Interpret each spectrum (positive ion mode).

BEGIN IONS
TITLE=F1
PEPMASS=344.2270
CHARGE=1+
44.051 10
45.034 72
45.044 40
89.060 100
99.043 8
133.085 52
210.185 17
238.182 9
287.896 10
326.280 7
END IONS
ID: [M+NH4]+ of C14H30O8: heptaethylene glycol, OCCOCCOCCOCCOCCOCCOCCO. Likely class: Organooxygen compounds.
Fragment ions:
- 210.185 = C13H24NO+ (loss of CH10O7)
- 133.085 = C6H13O3+ (piece *CCOCCOCCO)
- 99.043 = C5H7O2+
- 89.060 = C4H9O2+ (piece *CCOCCO)
- 45.034 = C2H5O+
Chance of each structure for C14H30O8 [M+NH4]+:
- heptaethylene glycol, OCCOCCOCCOCCOCCOCCOCCO 95%
- none of these 5%

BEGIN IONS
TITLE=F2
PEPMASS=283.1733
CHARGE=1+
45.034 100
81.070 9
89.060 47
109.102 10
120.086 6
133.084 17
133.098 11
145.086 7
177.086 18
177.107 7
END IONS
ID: Composition C12H27O7+; not identified further. Possibly formed in the source.
Fragment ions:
- 145.086 = C7H13O3+ (loss of C5H14O4)
- 133.084 = C6H13O3+ (loss of C6H14O4)
- 109.102 = C8H13+ (loss of C4H14O7)
- 89.060 = C4H9O2+ (loss of C8H18O5)
- 81.070 = C6H9+
- 45.034 = C2H5O+

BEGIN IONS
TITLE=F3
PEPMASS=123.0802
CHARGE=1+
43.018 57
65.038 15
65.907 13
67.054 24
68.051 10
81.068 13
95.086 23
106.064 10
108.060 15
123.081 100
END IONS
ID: Composition C8H11O+; not identified further.
Fragment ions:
- 123.081 = precursor
- 95.086 = C7H11+ (loss of CO)
- 67.054 = C5H7+ (loss of C3H4O)
- 65.038 = C5H5+ (loss of C3H6O)
- 43.018 = C2H3O+ (loss of C6H8)

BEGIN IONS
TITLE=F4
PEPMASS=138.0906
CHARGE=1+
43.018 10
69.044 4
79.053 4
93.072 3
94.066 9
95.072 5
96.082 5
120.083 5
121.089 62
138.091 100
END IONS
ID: Likely formula C8H11NO ([M+H]+, ion C8H12NO+).
Fragment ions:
- 138.091 = precursor
- 96.082 = C6H10N+ (loss of C2H2O)
- 94.066 = C6H8N+ (loss of C2H4O)
- 79.053 = C6H7+ (loss of C2H5NO)
- 43.018 = C2H3O+ (loss of C6H9N)
Chance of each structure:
- 2,4,6-Trimethylpyridine 1-oxide, Cc1cc(C)[n+]([O-])c(C)c1 as [M+H]+ 25%
- 1-hydroxy-2,4,5-trimethylpyridin-1-ium, Cc1cc(C)[n+](O)cc1C as [M]+ 13%
- 1-hydroxy-2,3,6-trimethylpyridin-1-ium, Cc1ccc(C)[n+](O)c1C as [M]+ 9%
- 1-hydroxy-2,3,4-trimethylpyridin-1-ium, Cc1cc[n+](O)c(C)c1C as [M]+ 7%
- 2,3,5-trimethyl-1-oxidopyridin-1-ium, Cc1cc(C)c(C)[n+]([O-])c1 as [M+H]+ 4%
- none of these 42%

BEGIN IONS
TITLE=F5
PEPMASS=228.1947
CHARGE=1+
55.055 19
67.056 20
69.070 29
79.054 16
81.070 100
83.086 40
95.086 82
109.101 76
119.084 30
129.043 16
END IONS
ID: Composition C13H26NO2+; not identified further.
Fragment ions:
- 119.084 = C9H11+ (loss of C4H15NO2)
- 109.101 = C8H13+ (loss of C5H13NO2)
- 95.086 = C7H11+ (loss of C6H15NO2)
- 83.086 = C6H11+ (loss of C7H15NO2)
- 81.070 = C6H9+ (loss of C7H17NO2)
- 79.054 = C6H7+ (loss of C7H19NO2)
- 69.070 = C5H9+ (loss of C8H17NO2)
- 67.056 = C5H7+ (loss of C8H19NO2)
- 55.055 = C4H7+ (loss of C9H19NO2)

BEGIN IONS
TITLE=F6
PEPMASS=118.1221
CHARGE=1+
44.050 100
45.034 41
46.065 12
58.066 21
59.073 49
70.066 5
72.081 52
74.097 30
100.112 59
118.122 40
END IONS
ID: C6H15NO, seen as [M+H]+. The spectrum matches N,N-Diethylethanolamine, CCN(CC)CCO (MSI level 2).
Fragment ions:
- 118.122 = precursor
- 100.112 = C6H14N+ (loss of H2O)
- 74.097 = C4H12N+ (loss of C2H4O)
- 72.081 = C4H10N+ (loss of C2H6O)
- 70.066 = C4H8N+ (loss of C2H8O)
- 58.066 = C3H8N+ (loss of C3H8O)
- 46.065 = C2H8N+ (loss of C4H8O)
- 45.034 = C2H5O+ (loss of C4H11N)
- 44.050 = C2H6N+ (loss of C4H10O)

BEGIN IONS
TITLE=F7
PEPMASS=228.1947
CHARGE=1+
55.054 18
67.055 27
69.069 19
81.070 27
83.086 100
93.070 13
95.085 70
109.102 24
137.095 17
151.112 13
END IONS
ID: Composition C13H26NO2+; not identified further. Likely class: Fatty Acyls.
Fragment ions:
- 151.112 = C10H15O+ (loss of C3H11NO)
- 109.102 = C8H13+ (loss of C5H13NO2)
- 95.085 = C7H11+ (loss of C6H15NO2)
- 93.070 = C7H9+ (loss of C6H17NO2)
- 83.086 = C6H11+ (loss of C7H15NO2)
- 81.070 = C6H9+ (loss of C7H17NO2)
- 69.069 = C5H9+ (loss of C8H17NO2)
- 67.055 = C5H7+ (loss of C8H19NO2)
- 55.054 = C4H7+ (loss of C9H19NO2)

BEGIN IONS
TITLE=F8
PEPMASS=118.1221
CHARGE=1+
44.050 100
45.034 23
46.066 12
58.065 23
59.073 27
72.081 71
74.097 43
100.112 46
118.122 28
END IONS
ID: [M+H]+ of N,N-Diethylethanolamine (C6H15NO); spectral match. CCN(CC)CCO.
Fragment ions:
- 118.122 = precursor
- 100.112 = C6H14N+ (loss of H2O)
- 74.097 = C4H12N+ (loss of C2H4O)
- 72.081 = C4H10N+ (loss of C2H6O)
- 58.065 = C3H8N+ (loss of C3H8O)
- 46.066 = C2H8N+ (loss of C4H8O)
- 45.034 = C2H5O+ (loss of C4H11N)
- 44.050 = C2H6N+ (loss of C4H10O)

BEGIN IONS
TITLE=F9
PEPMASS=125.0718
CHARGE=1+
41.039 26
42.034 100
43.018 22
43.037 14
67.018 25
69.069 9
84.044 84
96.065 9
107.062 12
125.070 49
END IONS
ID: Composition C6H9N2O+; not identified further.
Fragment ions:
- 125.070 = precursor
- 107.062 = C6H7N2+ (loss of H2O)
- 84.044 = C4H6NO+ (loss of C2H3N)
- 69.069 = C5H9+ (loss of CN2O)
- 67.018 = C4H3O+ (loss of C2H6N2)
- 43.018 = C2H3O+ (loss of C4H6N2)
- 42.034 = C2H4N+ (loss of C4H5NO)
- 41.039 = C3H5+ (loss of C3H4N2O)

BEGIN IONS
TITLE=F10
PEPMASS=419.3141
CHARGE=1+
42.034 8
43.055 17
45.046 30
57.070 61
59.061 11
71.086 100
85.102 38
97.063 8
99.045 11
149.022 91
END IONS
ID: C26H42O4, [M+H]+: Bis(3,5,5-trimethylhexyl) phthalate or an isomer (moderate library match). CC(CCOC(=O)c1ccccc1C(=O)OCCC(C)CC(C)(C)C)CC(C)(C)C Ambiguous: Maxacalcitol (C=C1C(=CC=C2CCCC3(C)C2CCC3C(C)OCCC(C)(C)O)CC(O)CC1O) fits too.
Fragment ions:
- 149.022 = C8H5O3+
- 85.102 = C6H13+
- 71.086 = C5H11+
- 57.070 = C4H9+
- 43.055 = C3H7+

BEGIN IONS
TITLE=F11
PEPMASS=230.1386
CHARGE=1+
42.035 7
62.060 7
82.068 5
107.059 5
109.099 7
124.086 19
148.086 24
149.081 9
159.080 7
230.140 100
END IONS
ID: Composition C12H16N5+; not identified further. Likely class: Diazines.
Fragment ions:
- 230.140 = precursor
- 149.081 = C7H9N4+ (loss of C5H7N)
- 148.086 = C8H10N3+ (loss of C4H6N2)
- 124.086 = C6H10N3+ (loss of C6H6N2)
- 109.099 = C8H13+ (loss of C4H3N5)
- 107.059 = C6H7N2+ (loss of C6H9N3)
- 42.035 = C2H4N+ (loss of C10H12N4)

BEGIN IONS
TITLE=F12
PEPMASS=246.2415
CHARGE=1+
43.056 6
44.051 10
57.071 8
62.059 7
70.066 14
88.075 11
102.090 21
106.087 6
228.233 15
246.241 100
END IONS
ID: Composition C14H32NO2+; not identified further.
Fragment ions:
- 246.241 = precursor
- 228.233 = C14H30NO+ (loss of H2O)
- 57.071 = C4H9+ (loss of C10H23NO2)
- 43.056 = C3H7+

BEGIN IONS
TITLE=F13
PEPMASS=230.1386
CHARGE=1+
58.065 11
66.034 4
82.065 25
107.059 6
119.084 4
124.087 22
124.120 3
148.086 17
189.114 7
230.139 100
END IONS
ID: Composition C12H16N5+; not identified further. Likely class: Diazines.
Fragment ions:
- 230.139 = precursor
- 189.114 = C10H13N4+ (loss of C2H3N)
- 148.086 = C8H10N3+ (loss of C4H6N2)
- 124.087 = C6H10N3+ (loss of C6H6N2)
- 119.084 = C9H11+ (loss of C3H5N5)
- 107.059 = C6H7N2+ (loss of C6H9N3)
- 82.065 = C5H8N+ (loss of C7H8N4)
- 66.034 = C4H4N+ (loss of C8H12N4)
- 58.065 = C3H8N+ (loss of C9H8N4)

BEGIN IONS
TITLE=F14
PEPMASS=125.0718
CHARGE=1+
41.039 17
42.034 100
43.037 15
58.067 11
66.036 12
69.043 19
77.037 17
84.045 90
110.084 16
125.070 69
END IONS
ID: Composition C6H9N2O+; not identified further.
Fragment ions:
- 125.070 = precursor
- 84.045 = C4H6NO+ (loss of C2H3N)
- 69.043 = C3H5N2+ (loss of C3H4O)
- 58.067 = C3H8N+ (loss of C3HNO)
- 42.034 = C2H4N+ (loss of C4H5NO)
- 41.039 = C3H5+ (loss of C3H4N2O)

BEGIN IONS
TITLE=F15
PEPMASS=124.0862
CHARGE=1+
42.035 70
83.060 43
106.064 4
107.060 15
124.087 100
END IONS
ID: Composition C6H10N3+; not identified further. Possibly formed in the source.
Fragment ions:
- 124.087 = precursor
- 107.060 = C6H7N2+ (loss of NH3)
- 83.060 = C4H7N2+ (loss of C2H3N)
- 42.035 = C2H4N+ (loss of C4H6N2)

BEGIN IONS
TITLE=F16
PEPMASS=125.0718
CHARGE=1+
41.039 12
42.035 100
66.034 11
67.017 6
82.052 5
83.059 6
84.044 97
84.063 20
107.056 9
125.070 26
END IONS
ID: Composition C6H9N2O+; not identified further.
Fragment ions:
- 125.070 = precursor
- 84.044 = C4H6NO+ (loss of C2H3N)
- 83.059 = C4H7N2+ (loss of C2H2O)
- 67.017 = C4H3O+ (loss of C2H6N2)
- 66.034 = C4H4N+ (loss of C2H5NO)
- 42.035 = C2H4N+ (loss of C4H5NO)
- 41.039 = C3H5+ (loss of C3H4N2O)

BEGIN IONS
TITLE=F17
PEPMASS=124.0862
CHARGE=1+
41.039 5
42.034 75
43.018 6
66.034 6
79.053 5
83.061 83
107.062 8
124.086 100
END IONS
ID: Composition C6H10N3+; not identified further.
Fragment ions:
- 124.086 = precursor
- 107.062 = C6H7N2+ (loss of NH3)
- 83.061 = C4H7N2+ (loss of C2H3N)
- 66.034 = C4H4N+ (loss of C2H6N2)
- 42.034 = C2H4N+ (loss of C4H6N2)
- 41.039 = C3H5+ (loss of C3H5N3)

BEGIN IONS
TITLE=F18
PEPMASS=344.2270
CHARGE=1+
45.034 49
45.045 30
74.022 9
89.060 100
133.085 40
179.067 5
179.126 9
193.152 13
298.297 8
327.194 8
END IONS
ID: [M+NH4]+ of C14H30O8: heptaethylene glycol, OCCOCCOCCOCCOCCOCCOCCO. Likely class: Organooxygen compounds.
Fragment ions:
- 179.126 = C8H19O4+ (piece *CCOCCOCCOCCO)
- 133.085 = C6H13O3+ (piece *CCOCCOCCO)
- 89.060 = C4H9O2+ (piece *CCOCCO)
- 45.034 = C2H5O+
Chance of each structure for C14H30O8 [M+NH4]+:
- heptaethylene glycol, OCCOCCOCCOCCOCCOCCOCCO 95%
- none of these 5%

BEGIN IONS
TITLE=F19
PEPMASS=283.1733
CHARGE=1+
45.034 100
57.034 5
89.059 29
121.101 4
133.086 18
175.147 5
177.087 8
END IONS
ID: Composition C12H27O7+; not identified further. Likely class: Organooxygen compounds. Possibly formed in the source.
Fragment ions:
- 133.086 = C6H13O3+ (loss of C6H14O4)
- 89.059 = C4H9O2+ (loss of C8H18O5)
- 57.034 = C3H5O+
- 45.034 = C2H5O+

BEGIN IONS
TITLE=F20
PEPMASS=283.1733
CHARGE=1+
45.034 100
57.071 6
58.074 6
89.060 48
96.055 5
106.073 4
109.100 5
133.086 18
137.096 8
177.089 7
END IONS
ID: [M+H]+ of C12H26O7: Hexaethylene glycol, OCCOCCOCCOCCOCCOCCO.
Fragment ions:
- 137.096 = C9H13O+ (loss of C3H14O6)
- 133.086 = C6H13O3+ (piece *CCOCCOCCO)
- 109.100 = C8H13+ (loss of C4H14O7)
- 89.060 = C4H9O2+ (piece *CCOCCO)
- 57.071 = C4H9+
- 45.034 = C2H5O+
Chance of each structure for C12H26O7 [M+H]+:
- Hexaethylene glycol, OCCOCCOCCOCCOCCOCCO 94%
- none of these 6%

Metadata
Source: Homo sapiens
Mass spectrometer: 6545 Q-TOF LC/MS
Title: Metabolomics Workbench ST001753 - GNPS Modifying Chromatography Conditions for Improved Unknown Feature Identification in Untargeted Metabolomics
Tags: GNPS
